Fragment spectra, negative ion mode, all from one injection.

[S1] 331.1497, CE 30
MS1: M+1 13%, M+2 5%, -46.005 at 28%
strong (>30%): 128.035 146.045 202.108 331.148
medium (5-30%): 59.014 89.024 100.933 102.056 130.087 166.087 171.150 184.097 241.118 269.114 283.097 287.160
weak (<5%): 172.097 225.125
Composition C14H23N2O7-; not identified further. (p = 1.00). Retention time: 161 s.
Annotated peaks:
- 59.014 C2H3O2-
- 89.024 C3H5O3-
- 102.056 C4H8NO2-
- 128.035 C5H6NO3-
- 130.087 C6H12NO2-
- 146.045 C5H8NO4-
- 166.087 C9H12NO2-
- 171.150 C9H19N2O-
- 172.097 C8H14NO3-
- 184.097 C9H14NO3-
- 202.108 C9H16NO4-
- 241.118 C11H17N2O4-
- 269.114 C12H17N2O5-
- 287.160 C13H23N2O5-
- 331.148 C14H23N2O7- precursor

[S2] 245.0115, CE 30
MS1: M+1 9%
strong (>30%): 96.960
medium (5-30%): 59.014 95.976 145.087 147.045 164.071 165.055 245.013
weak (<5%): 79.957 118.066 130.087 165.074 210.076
Likely formula C9H10O6S ([M-H]-, ion C9H9O6S-). (p = 0.99). Retention time: 160 s.
Annotated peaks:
- 59.014 C2H3O2-
- 96.960 HO4S-
- 147.045 C9H7O2-
- 165.055 C9H9O3-
- 245.013 C9H9O6S- precursor

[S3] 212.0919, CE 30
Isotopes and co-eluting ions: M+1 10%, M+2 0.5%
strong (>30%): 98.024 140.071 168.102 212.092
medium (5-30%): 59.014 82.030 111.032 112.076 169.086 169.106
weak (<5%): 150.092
Composition C10H14NO4-; not identified further. Likely class: Carboxylic acids and derivatives. (p = 1.00). Retention time: 163 s.
Annotated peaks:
- 59.014 C2H3O2-
- 82.030 C4H4NO-
- 98.024 C4H4NO2-
- 111.032 C5H5NO2-•
- 112.076 C6H10NO-
- 140.071 C7H10NO2-
- 168.102 C9H14NO2-
- 169.086 C9H13O3-
- 212.092 C10H14NO4- precursor

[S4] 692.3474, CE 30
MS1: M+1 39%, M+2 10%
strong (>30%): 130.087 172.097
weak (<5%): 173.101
The ion is best explained as C32H54NO15-. Retention time: 163 s.
Annotated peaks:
- 130.087 C6H12NO2-
- 172.097 C8H14NO3-

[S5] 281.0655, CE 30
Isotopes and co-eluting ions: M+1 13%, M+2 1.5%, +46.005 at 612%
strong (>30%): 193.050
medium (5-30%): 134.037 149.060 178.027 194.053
Likely formula C13H14O7 ([M-H]-, ion C13H13O7-). Likely class: Cinnamic acids and derivatives. (p = 0.99). Retention time: 161 s.
Annotated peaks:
- 149.060 C9H9O2-
- 178.027 C9H6O4-•
- 193.050 C10H9O4-

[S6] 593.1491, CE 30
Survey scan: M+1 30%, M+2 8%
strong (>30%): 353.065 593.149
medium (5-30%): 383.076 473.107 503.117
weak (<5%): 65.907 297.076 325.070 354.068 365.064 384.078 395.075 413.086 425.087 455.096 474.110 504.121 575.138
Putatively Vicenin 2 (C27H30O15, [M-H]-): O=c1cc(-c2ccc(O)cc2)oc2c(C3OC(CO)C(O)C(O)C3O)c(O)c(C3OC(CO)C(O)C(O)C3O)c(O)c12. Belongs to Flavonoids. Retention time: 164 s.
Annotated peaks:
- 297.076 C17H13O5-
- 325.070 C18H13O6-
- 353.065 C19H13O7-
- 365.064 C20H13O7-
- 383.076 C20H15O8-
- 395.075 C21H15O8-
- 413.086 C21H17O9-
- 425.087 C22H17O9-
- 455.096 C23H19O10-
- 473.107 C23H21O11-
- 503.117 C24H23O12-
- 575.138 C27H27O14-
- 593.149 C27H29O15- precursor

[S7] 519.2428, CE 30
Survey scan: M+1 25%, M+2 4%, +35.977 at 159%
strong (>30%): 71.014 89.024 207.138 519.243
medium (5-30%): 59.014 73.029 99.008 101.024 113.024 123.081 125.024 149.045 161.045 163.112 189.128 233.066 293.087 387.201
Composition C24H39O12-; not identified further. (p = 1.00). Retention time: 162 s.
Annotated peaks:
- 59.014 C2H3O2-
- 71.014 C3H3O2-
- 73.029 C3H5O2-
- 89.024 C3H5O3-
- 99.008 C4H3O3-
- 101.024 C4H5O3-
- 113.024 C5H5O3-
- 123.081 C8H11O-
- 125.024 C6H5O3-
- 149.045 C5H9O5-
- 161.045 C6H9O5-
- 163.112 C11H15O-
- 189.128 C13H17O-
- 207.138 C13H19O2-
- 233.066 C9H13O7-
- 293.087 C11H17O9-
- 387.201 C19H31O8-
- 519.243 C24H39O12- precursor

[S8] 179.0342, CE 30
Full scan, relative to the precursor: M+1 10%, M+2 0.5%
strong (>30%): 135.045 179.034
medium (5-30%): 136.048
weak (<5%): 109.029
Composition C9H7O4-; not identified further. Likely class: Cinnamic acids and derivatives. May be an in-source fragment. (p = 1.00). Retention time: 163 s.
Annotated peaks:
- 135.045 C8H7O2-
- 179.034 C9H7O4- precursor

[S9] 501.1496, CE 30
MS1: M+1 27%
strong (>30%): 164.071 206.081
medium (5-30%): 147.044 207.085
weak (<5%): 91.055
Composition C24H25N2O10-; not identified further. (p = 0.98). Retention time: 164 s.
Possible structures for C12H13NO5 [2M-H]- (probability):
- n-carboxyacetyl-d-phenylalanine, O=C(O)CC(=O)NC(Cc1ccccc1)C(=O)O 30%
- 2-acetamido-2-benzylpropanedioic acid, CC(=O)NC(Cc1ccccc1)(C(=O)O)C(=O)O 4%
- not listed 66%
Annotated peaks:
- 147.044 C9H7O2-
- 164.071 C9H10NO2-
- 206.081 C11H12NO3-

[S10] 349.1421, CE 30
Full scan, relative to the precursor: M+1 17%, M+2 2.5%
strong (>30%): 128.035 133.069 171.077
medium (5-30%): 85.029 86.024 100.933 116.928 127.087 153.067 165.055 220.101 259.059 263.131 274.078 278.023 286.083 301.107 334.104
Likely formula C14H26N2O6S ([M-H]-, ion C14H25N2O6S-). Likely class: Carboxylic acids and derivatives. (p = 0.91). Retention time: 158 s.
Annotated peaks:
- 85.029 C4H5O2-
- 86.024 C3H4NO2-
- 127.087 C6H11N2O-
- 128.035 C5H6NO3-
- 133.069 C6H13OS-
- 153.067 C7H9N2O2-
- 165.055 C9H9O3-
- 171.077 C7H11N2O3-
- 220.101 C9H18NO3S-
- 263.131 C12H23O4S-

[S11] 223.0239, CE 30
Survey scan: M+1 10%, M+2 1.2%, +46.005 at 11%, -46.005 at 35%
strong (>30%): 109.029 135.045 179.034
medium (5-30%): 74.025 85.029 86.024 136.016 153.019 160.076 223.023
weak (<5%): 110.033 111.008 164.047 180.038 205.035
Composition C10H7O6-; not identified further. (p = 1.00). Retention time: 165 s.
Annotated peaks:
- 109.029 C6H5O2-
- 135.045 C8H7O2-
- 153.019 C7H5O4-
- 179.034 C9H7O4-
- 223.023 C10H7O6- precursor

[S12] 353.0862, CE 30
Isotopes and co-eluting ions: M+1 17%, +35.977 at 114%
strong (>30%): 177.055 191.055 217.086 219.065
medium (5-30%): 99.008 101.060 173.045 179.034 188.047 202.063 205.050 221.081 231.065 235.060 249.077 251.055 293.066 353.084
Composition C16H17O9-; not identified further. (p = 1.00). Retention time: 161 s.
Annotated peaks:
- 99.008 C4H3O3-
- 101.060 C5H9O2-
- 173.045 C7H9O5-
- 177.055 C10H9O3-
- 179.034 C9H7O4-
- 188.047 C11H8O3-•
- 191.055 C7H11O6-
- 202.063 C12H10O3-•
- 205.050 C11H9O4-
- 217.086 C13H13O3-
- 219.065 C12H11O4-
- 221.081 C12H13O4-
- 231.065 C13H11O4-
- 235.060 C12H11O5-
- 251.055 C12H11O6-
- 293.066 C14H13O7-
- 353.084 C16H17O9- precursor

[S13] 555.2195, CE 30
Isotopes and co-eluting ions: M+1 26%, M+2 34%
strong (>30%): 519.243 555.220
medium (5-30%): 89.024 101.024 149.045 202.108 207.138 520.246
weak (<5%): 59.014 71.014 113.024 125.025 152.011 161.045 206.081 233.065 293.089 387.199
Likely formula C24H40O12 ([M+Cl]-, ion C24H40ClO12-). Another ion of the same compound would help confirm this. (p = 0.93). Retention time: 162 s.
Annotated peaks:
- 71.014 C3H3O2-
- 89.024 C3H5O3-
- 101.024 C4H5O3-
- 113.024 C5H5O3-
- 149.045 C5H9O5-
- 161.045 C6H9O5-
- 207.138 C13H19O2-
- 519.243 C24H39O12-
- 555.220 C24H40ClO12- precursor

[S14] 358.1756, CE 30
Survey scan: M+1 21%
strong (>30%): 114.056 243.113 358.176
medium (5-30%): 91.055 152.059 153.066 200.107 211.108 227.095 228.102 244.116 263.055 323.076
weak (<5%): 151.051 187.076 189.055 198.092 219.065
Composition C19H24N3O4-; not identified further. Likely class: Polypeptides. (p = 0.99). Retention time: 158 s.
Annotated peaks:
- 91.055 C7H7-
- 114.056 C5H8NO2-
- 151.051 C7H7N2O2-
- 152.059 C7H8N2O2-•
- 153.066 C7H9N2O2-
- 187.076 C12H11O2-
- 189.055 C11H9O3-
- 198.092 C13H12NO-
- 200.107 C13H14NO-
- 211.108 C10H15N2O3-
- 219.065 C12H11O4-
- 228.102 C14H14NO2-
- 243.113 C14H15N2O2-
- 358.176 C19H24N3O4- precursor

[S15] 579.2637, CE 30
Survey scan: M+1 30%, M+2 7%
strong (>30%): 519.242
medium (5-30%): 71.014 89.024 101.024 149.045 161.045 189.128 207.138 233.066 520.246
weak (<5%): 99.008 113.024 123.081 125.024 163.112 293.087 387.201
Composition C26H43O14-; not identified further. (p = 1.00). Retention time: 161 s.
Annotated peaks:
- 71.014 C3H3O2-
- 89.024 C3H5O3-
- 101.024 C4H5O3-
- 113.024 C5H5O3-
- 125.024 C6H5O3-
- 149.045 C5H9O5-
- 161.045 C6H9O5-
- 189.128 C13H17O-
- 207.138 C13H19O2-
- 233.066 C9H13O7-
- 293.087 C11H17O9-
- 387.201 C19H31O8-
- 519.242 C24H39O12-

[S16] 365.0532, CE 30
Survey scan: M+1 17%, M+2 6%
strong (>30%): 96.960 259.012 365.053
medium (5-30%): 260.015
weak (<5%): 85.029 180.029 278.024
Likely formula C13H18O10S ([M-H]-, ion C13H17O10S-). (p = 0.90). Retention time: 160 s.
Annotated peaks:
- 96.960 HO4S-
- 259.012 C6H11O9S-
- 365.053 C13H17O10S- precursor

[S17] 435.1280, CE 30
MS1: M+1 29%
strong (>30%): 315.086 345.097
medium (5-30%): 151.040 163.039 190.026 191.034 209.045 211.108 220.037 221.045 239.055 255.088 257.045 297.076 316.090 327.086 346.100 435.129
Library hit: Coatlin A; C21H24O10; [M-H]-; C1(CO)OC(c2c(O)ccc(C(=O)C(O)Cc3ccc(O)cc3)c2O)C(O)C(O)C1O. The isomer O=C(Cc1ccc(O)cc1)C(O)c1ccc(O)c(C2OC(CO)C(O)C(O)C2O)c1O fits about as well. Class: Linear 1,3-diarylpropanoids. Retention time: 161 s.
Annotated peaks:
- 151.040 C8H7O3-
- 163.039 C9H7O3-
- 190.026 C10H6O4-•
- 191.034 C10H7O4-
- 209.045 C10H9O5-
- 220.037 C11H8O5-•
- 221.045 C11H9O5-
- 239.055 C11H11O6-
- 297.076 C17H13O5-
- 315.086 C17H15O6-
- 327.086 C18H15O6-
- 345.097 C18H17O7-
- 435.129 C21H23O10- precursor

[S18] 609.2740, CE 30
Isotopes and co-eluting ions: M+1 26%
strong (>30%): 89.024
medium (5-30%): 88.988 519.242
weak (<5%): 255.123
Composition C27H45O15-; not identified further. (p = 0.95). Retention time: 163 s.
Annotated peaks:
- 88.988 C2HO4-
- 89.024 C3H5O3-
- 255.123 C13H19O5-
- 519.242 C24H39O12-

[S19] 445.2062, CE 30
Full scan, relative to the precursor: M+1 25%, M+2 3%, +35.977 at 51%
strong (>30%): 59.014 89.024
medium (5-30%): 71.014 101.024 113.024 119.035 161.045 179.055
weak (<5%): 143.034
Likely formula C21H34O10 ([M-H]-, ion C21H33O10-). Likely class: Prenol lipids. (p = 0.73). Retention time: 163 s.
Possible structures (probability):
- CC(C=CC1(O)C(C)(C)CC(OC2OC(CO)C(O)C(O)C2O)CC1(C)O)=CC(=O)O as [M-H]- 5%
- CC(=O)C=CC=C1C(C)(C)CC(OC2OC(CO)C(O)C(O)C2O)CC1(C)O as [M+HCOO]- 4%
- CC(=CCC(COC1OC(CO)C(O)C(O)C1O)C(C)C(=O)O)CC1CC(C)C(=O)O1 as [M-H]- 3%
- not listed 88%
Annotated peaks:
- 59.014 C2H3O2-
- 71.014 C3H3O2-
- 89.024 C3H5O3-
- 101.024 C4H5O3-
- 113.024 C5H5O3-
- 119.035 C4H7O4-
- 161.045 C6H9O5-
- 179.055 C6H11O6-

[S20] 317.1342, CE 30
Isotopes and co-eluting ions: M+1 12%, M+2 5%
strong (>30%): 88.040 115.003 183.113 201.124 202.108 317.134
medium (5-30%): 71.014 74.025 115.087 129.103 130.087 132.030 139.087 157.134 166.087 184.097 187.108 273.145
Composition C13H21N2O7-; not identified further. (p = 1.00). Retention time: 159 s.
Annotated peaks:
- 71.014 C3H3O2-
- 74.025 C2H4NO2-
- 88.040 C3H6NO2-
- 115.003 C4H3O4-
- 115.087 C5H11N2O-
- 129.103 C6H13N2O-
- 130.087 C6H12NO2-
- 132.030 C4H6NO4-
- 139.087 C7H11N2O-
- 157.134 C8H17N2O-
- 166.087 C9H12NO2-
- 183.113 C9H15N2O2-
- 184.097 C9H14NO3-
- 187.108 C8H15N2O3-
- 201.124 C9H17N2O3-
- 202.108 C9H16NO4-
- 273.145 C12H21N2O5-
- 317.134 C13H21N2O7- precursor

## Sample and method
Source: Medicago sativa (alfalfa silage)
Instrument: Thermo Orbitrap Exploris 120
This injection: treatment: no inoculation (water spray control); method: negative mode; material: alfalfa silage; factor: No inoculation; sample source: CK Silage; chromatography: Reversed phase; Phenomenex Kinetex HILIC (50 x 2.1 mm, 2.6 μm)
Study: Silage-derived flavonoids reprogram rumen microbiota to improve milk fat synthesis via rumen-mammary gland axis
